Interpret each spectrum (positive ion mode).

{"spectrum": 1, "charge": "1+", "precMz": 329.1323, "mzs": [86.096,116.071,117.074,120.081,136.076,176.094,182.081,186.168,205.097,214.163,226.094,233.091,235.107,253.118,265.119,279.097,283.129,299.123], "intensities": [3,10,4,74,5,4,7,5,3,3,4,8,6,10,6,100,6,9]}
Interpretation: Likely formula C14H20N2O7 ([M+H]+, ion C14H21N2O7+). Likely class: Carboxylic acids and derivatives. (p = 0.94). Elutes at 8.7 min.
Peak formulas, by exact mass: 299.123 C13H19N2O6+ | 283.129 C13H19N2O5+ | 279.097 C13H15N2O5+ | 265.119 C13H17N2O4+ | 253.118 C12H17N2O4+ | 235.107 C12H15N2O3+ | 233.091 C12H13N2O3+ | 182.081 C9H12NO3+ | 136.076 C8H10NO+ | 120.081 C8H10N+ | 116.071 C5H10NO2+
Candidates for C14H20N2O7 [M+H]+, with the chance of each: 0.10 COC1=C(NC(C(=O)O)C(C)O)C=C(CO)CC1=NCC(=O)O (in silico) | 0.08 CC=C(NC1=C(OC)C(=NCC(=O)O)CC(O)(CO)C1)C(=O)O | 0.82 not listed

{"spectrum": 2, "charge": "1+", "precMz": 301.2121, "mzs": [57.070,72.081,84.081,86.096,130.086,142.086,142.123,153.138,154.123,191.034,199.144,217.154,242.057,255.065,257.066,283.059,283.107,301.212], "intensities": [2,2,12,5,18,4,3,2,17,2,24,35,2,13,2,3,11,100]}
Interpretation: Likely formula C15H28N2O4 ([M+H]+, ion C15H29N2O4+). Likely class: Carboxylic acids and derivatives. (p = 0.90). Elutes at 8.8 min.
Peak formulas, by exact mass: 301.212 C15H29N2O4+ precursor | 217.154 C10H21N2O3+ | 199.144 C10H19N2O2+ | 154.123 C9H16NO+ | 153.138 C9H17N2+ | 142.123 C8H16NO+ | 142.086 C7H12NO2+ | 130.086 C6H12NO2+ | 86.096 C5H12N+ | 84.081 C5H10N+ | 72.081 C4H10N+ | 57.070 C4H9+
Candidates for C15H28N2O4 [M+H]+, with the chance of each: 0.12 2-(butanoylamino)-6-(pentanoylamino)hexanoic acid, CCCCC(=O)NCCCCC(NC(=O)CCC)C(=O)O | 0.88 not listed

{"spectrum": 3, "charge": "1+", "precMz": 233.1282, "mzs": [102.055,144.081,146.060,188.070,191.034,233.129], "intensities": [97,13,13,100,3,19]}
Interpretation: Likely formula C13H16N2O2 ([M+H]+, ion C13H17N2O2+). Likely class: Indoles and derivatives. (p = 0.99). Elutes at 8.7 min.
Peak formulas, by exact mass: 233.129 C13H17N2O2+ precursor | 188.070 C11H10NO2+ | 146.060 C9H8NO+ | 144.081 C10H10N+ | 102.055 C4H8NO2+
Candidates for C13H16N2O2 [M+H]+, with the chance of each: 0.13 2-(dimethylamino)-3-(1H-indol-3-yl)propanoic acid, CN(C)C(Cc1c[nH]c2ccccc12)C(=O)O | 0.87 not listed

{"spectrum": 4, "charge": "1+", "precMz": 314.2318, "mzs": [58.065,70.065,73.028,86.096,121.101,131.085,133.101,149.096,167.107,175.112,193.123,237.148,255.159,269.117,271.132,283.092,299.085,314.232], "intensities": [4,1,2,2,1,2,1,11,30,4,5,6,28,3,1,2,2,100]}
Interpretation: Likely formula C17H32NO4 ([M]+, ion C17H32NO4+). (p = 0.91). Elutes at 8.8 min.
Peak formulas, by exact mass: 314.232 C17H32NO4+ precursor | 255.159 C14H23O4+ | 237.148 C14H21O3+ | 167.107 C10H15O2+ | 149.096 C10H13O+ | 131.085 C10H11+ | 86.096 C5H12N+ | 73.028 C3H5O2+ | 70.065 C4H8N+ | 58.065 C3H8N+

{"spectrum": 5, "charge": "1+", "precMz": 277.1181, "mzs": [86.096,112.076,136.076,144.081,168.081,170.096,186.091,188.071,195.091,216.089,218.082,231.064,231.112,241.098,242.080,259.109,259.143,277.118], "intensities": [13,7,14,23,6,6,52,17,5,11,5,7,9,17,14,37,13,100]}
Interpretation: Likely formula C14H16N2O4 ([M+H]+, ion C14H17N2O4+). (p = 0.91). Elutes at 8.7 min.
Peak formulas, by exact mass: 277.118 C14H17N2O4+ precursor | 242.080 C14H12NO3+ | 241.098 C14H13N2O2+ | 231.112 C13H15N2O2+ | 218.082 C12H12NO3+ | 216.089 C12H12N2O2+• | 195.091 C13H11N2+ | 188.071 C11H10NO2+ | 186.091 C12H12NO+ | 170.096 C12H12N+ | 168.081 C12H10N+ | 144.081 C10H10N+ | 136.076 C8H10NO+ | 112.076 C6H10NO+ | 86.096 C5H12N+

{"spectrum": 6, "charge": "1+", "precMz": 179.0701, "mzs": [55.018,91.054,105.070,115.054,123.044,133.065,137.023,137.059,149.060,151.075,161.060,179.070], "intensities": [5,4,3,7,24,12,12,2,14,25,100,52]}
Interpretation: Ion formula C10H11O3+; adduct and structure open. (p = 1.00). Elutes at 8.7 min.
Peak formulas, by exact mass: 179.070 C10H11O3+ precursor | 161.060 C10H9O2+ | 151.075 C9H11O2+ | 149.060 C9H9O2+ | 137.023 C7H5O3+ | 133.065 C9H9O+ | 123.044 C7H7O2+ | 115.054 C9H7+ | 91.054 C7H7+ | 55.018 C3H3O+

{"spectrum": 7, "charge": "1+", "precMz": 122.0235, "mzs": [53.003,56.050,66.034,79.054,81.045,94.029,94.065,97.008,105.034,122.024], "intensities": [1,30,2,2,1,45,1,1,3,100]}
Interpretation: Ion formula C6H4NO2+; adduct and structure open. (p = 0.99). Elutes at 8.7 min.
Peak formulas, by exact mass: 122.024 C6H4NO2+ precursor | 94.029 C5H4NO+ | 66.034 C4H4N+

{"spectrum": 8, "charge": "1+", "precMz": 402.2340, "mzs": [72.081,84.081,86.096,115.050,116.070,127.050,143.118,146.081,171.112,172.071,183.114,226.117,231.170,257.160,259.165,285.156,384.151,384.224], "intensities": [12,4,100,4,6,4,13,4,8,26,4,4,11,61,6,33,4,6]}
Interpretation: Likely formula C17H31N5O6 ([M+H]+, ion C17H32N5O6+). Likely class: Polypeptides. (p = 0.99). Elutes at 8.8 min.
Peak formulas, by exact mass: 384.224 C17H30N5O5+ | 285.156 C12H21N4O4+ | 257.160 C11H21N4O3+ | 231.170 C11H23N2O3+ | 172.071 C6H10N3O3+ | 171.112 C8H15N2O2+ | 143.118 C7H15N2O+ | 127.050 C5H7N2O2+ | 116.070 C5H10NO2+ | 86.096 C5H12N+ | 72.081 C4H10N+
Candidates for C17H31N5O6 [M+H]+, with the chance of each: 0.08 CCC(C)C(NC(=O)CNC(=O)CNC(=O)CN)C(=O)NC(C(=O)O)C(C)C (in silico) | 0.06 CC(C)CC(NC(=O)CNC(=O)CNC(=O)CN)C(=O)NC(C(=O)O)C(C)C (in silico) | 0.86 not listed

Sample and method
Source: Homo sapiens
Preparation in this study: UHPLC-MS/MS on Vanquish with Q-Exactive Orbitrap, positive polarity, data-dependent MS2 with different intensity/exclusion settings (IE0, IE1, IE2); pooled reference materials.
Material: stool
Treatment: omnivore diet
Extract: wet
Method: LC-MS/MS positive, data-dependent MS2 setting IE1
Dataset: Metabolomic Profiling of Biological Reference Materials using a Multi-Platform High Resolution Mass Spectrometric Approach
Tags: Metabolomics, Biofluid
Repository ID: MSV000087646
